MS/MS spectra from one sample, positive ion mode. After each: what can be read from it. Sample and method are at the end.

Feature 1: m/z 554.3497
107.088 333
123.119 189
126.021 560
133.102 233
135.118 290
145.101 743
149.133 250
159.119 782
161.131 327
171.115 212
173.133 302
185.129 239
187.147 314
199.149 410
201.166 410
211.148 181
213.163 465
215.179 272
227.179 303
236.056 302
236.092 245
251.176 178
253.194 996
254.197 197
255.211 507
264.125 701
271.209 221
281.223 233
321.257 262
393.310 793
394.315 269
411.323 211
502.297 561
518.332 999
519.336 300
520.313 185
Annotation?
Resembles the [M+H-2H2O]+ spectrum of a known compound (CC(CCC(O)C(C)C(=O)NCCS(=O)(=O)O)C1CCC2C3C(O)CC4CC(O)CCC4(C)C3CC(O)C12C, m/z 538.3197); the precursor differs by +CH4. That gives C30H52NO6S+. The formula is firmer than the structure. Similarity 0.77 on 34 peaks. Elutes at 5.0 min.
Peak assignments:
- 135.118 C10H15+
- 145.101 C11H13+
- 173.133 C13H17+
- 187.147 C14H19+
- 199.149 C15H19+
- 201.166 C12H25S+
- 211.148 C16H19+
- 213.163 C16H21+
- 215.179 C16H23+
- 227.179 C17H23+
- 236.056 C11H10NO5+
- 253.194 C19H25+
- 255.211 C19H27+
- 411.323 C28H43O2+
- 502.297 C29H44NO4S+ (CH8O2 lost)
- 518.332 C30H48NO4S+ (2 H2O lost)
- 520.313 C29H46NO5S+ (CH6O lost)

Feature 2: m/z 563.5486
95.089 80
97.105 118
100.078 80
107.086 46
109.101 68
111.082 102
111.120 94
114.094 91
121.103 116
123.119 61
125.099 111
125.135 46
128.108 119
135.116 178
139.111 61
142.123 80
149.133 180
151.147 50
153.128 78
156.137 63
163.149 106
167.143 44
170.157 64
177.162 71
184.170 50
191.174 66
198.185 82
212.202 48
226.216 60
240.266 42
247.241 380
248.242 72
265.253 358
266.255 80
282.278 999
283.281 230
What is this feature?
The ion is C36H71N2O2+. Class: Fatty Acyls. Confidence 1.00. Elutes at 7.2 min.
Peak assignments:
- 107.086 C8H11+
- 109.101 C8H13+
- 135.116 C10H15+
- 142.123 C8H16NO+
- 149.133 C11H17+
- 151.147 C11H19+
- 153.128 C10H17O+
- 163.149 C12H19+
- 167.143 C11H19O+
- 184.170 C11H22NO+
- 191.174 C9H23N2O2+
- 198.185 C12H24NO+
- 212.202 C13H26NO+
- 226.216 C14H28NO+
- 247.241 C18H31+
- 265.253 C18H33O+
- 282.278 C18H36NO+

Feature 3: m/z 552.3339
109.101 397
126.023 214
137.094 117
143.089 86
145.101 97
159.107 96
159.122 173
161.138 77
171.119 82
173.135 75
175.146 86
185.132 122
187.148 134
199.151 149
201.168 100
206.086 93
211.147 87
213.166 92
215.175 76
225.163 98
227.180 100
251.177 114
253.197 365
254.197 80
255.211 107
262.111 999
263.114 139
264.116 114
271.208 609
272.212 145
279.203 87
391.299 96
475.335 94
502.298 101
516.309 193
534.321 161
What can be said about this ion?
The ion is C30H50NO6S+. Class: Steroids and steroid derivatives. Confidence 0.99. Elutes at 4.9 min.
Peak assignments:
- 109.101 C8H13+
- 126.023 C2H8NO3S+
- 143.089 C8H15S+
- 145.101 C11H13+
- 171.119 C10H19S+
- 173.135 C10H21S+
- 185.132 C14H17+
- 187.148 C14H19+
- 199.151 C12H23S+
- 201.168 C12H25S+
- 206.086 C8H16NO3S+
- 211.147 C16H19+
- 213.166 C16H21+
- 225.163 C17H21+
- 227.180 C17H23+
- 253.197 C16H29S+
- 255.211 C19H27+
- 262.111 C11H20NO4S+
- 271.208 C16H31OS+
- 391.299 C28H39O+
- 502.298 C29H44NO4S+ (CH6O2 lost)

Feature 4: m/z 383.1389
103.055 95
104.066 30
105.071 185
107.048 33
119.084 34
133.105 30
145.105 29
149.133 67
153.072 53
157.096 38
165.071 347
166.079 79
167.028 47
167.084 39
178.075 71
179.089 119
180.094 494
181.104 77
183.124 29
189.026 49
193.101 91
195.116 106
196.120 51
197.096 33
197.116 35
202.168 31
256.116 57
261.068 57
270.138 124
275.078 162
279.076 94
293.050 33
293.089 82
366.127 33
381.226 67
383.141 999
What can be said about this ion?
Ion C22H24O4P+, likely [M+H]+ of C22H23O4P; structure open. Confidence 0.95. Elutes at 6.9 min.
Peak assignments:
- 103.055 C8H7+
- 105.071 C8H9+
- 107.048 C7H7O+
- 119.084 C9H11+
- 149.133 C11H17+
- 165.071 C13H9+
- 166.079 C13H10+•
- 167.084 C6H16O3P+
- 180.094 C14H12+•
- 193.101 C15H13+
- 195.116 C15H15+
- 197.096 C14H13O+
- 261.068 C14H14O3P+
- 279.076 C14H16O4P+
- 383.141 C22H24O4P+ (precursor)
Chance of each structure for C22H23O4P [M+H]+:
- (2,6-dimethylphenyl) bis(2-methylphenyl) phosphate, Cc1ccccc1OP(=O)(Oc1ccccc1C)Oc1c(C)cccc1C (0.09)
- Cc1ccccc1OP(=O)(Oc1ccccc1C)Oc1cccc(C)c1C (in silico) (0.03)
- other (0.88)

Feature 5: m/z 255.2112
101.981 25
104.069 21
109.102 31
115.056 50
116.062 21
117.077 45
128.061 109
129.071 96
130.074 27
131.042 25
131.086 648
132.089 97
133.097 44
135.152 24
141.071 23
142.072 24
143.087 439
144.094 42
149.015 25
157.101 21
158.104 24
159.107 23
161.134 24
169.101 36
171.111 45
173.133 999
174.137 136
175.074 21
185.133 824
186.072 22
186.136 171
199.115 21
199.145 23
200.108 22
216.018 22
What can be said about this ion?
The ion is C19H27+. Confidence 0.99. Elutes at 6.5 min.
Peak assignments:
- 128.061 C10H8+•
- 129.071 C10H9+
- 131.086 C10H11+
- 143.087 C11H11+
- 173.133 C13H17+ (C6H10 lost)
- 185.133 C14H17+ (C5H10 lost)
Chance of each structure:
- 18-Norabieta-8,11,13-trien-4-ol, CC(C)c1ccc2c(c1)CCC1C(C)(O)CCCC21C as [M+H-H2O]+ (0.24)
- CC1=CCCC2(C)c3ccc(C(C)C)cc3CCC12 as [M+H]+ (in silico) (0.06)
- CC1=CCC2(C)c3ccc(C(C)C)cc3CCC2C1 as [M+H]+ (0.04)
- other (0.66)

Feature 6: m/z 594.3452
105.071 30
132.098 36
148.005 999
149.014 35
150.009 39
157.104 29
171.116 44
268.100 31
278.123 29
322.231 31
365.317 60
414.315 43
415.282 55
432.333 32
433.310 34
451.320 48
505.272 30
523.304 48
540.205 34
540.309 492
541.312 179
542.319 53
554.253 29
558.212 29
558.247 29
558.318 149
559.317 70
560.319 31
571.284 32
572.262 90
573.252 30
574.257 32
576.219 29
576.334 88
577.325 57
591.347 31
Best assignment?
Ion C30H53NNaO7S+, likely [M+Na]+ of C30H53NO7S; structure open. Confidence 0.90. Elutes at 5.2 min.
Peak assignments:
- 148.005 C4H6NO3S+
- 415.282 C24H40NaO4+
- 523.304 C27H48NaO6S+ (C3H5NO lost)
- 542.319 C28H48NO7S+ (C2H5Na lost)
- 576.334 C30H51NNaO6S+ (H2O lost)
Chance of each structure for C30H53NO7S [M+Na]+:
- CC(CCC(C)C1CCC2C3C(O)CC4CC(O)CCC4(C)C3CC(O)C12C)C(C)C(=O)NCCS(=O)(=O)O (in silico) (0.11)
- CCC1C2CC(O)CCC2(C)C2CC(O)C3(C)C(C(C)CC(C)C(=O)NCCS(=O)(=O)O)CCC3C2C1(C)O (0.05)
- CC(C)C(CCC(C)C1CCC2C3C(O)CC4CC(O)CCC4(C)C3CC(O)C12C)C(=O)NCCS(=O)(=O)O (in silico) (0.03)
- other (0.81)

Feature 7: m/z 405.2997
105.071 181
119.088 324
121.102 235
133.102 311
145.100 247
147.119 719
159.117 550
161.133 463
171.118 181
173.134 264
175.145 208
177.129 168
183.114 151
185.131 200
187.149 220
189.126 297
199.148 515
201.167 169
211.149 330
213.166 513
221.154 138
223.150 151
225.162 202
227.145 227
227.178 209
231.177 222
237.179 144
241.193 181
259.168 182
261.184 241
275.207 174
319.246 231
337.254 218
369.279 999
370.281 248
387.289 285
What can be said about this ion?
The ion is C25H41O4+. Confidence 1.00. Elutes at 5.6 min.
Peak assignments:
- 105.071 C8H9+
- 121.102 C9H13+
- 133.102 C10H13+
- 145.100 C11H13+
- 159.117 C12H15+
- 161.133 C12H17+
- 171.118 C13H15+
- 187.149 C14H19+
- 189.126 C13H17O+
- 199.148 C15H19+
- 211.149 C16H19+
- 221.154 C14H21O2+
- 227.178 C17H23+
- 259.168 C17H23O2+
- 261.184 C17H25O2+
- 337.254 C24H33O+ (CH8O3 lost)
- 369.279 C25H37O2+ (2 H2O lost)
- 387.289 C25H39O3+ (H2O lost)

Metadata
Source given for the study: animalia
Mass spectrometer: maXis
Preparation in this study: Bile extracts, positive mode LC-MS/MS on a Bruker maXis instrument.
Method: positive mode LC-MS/MS, maXis
Material: bile
Study: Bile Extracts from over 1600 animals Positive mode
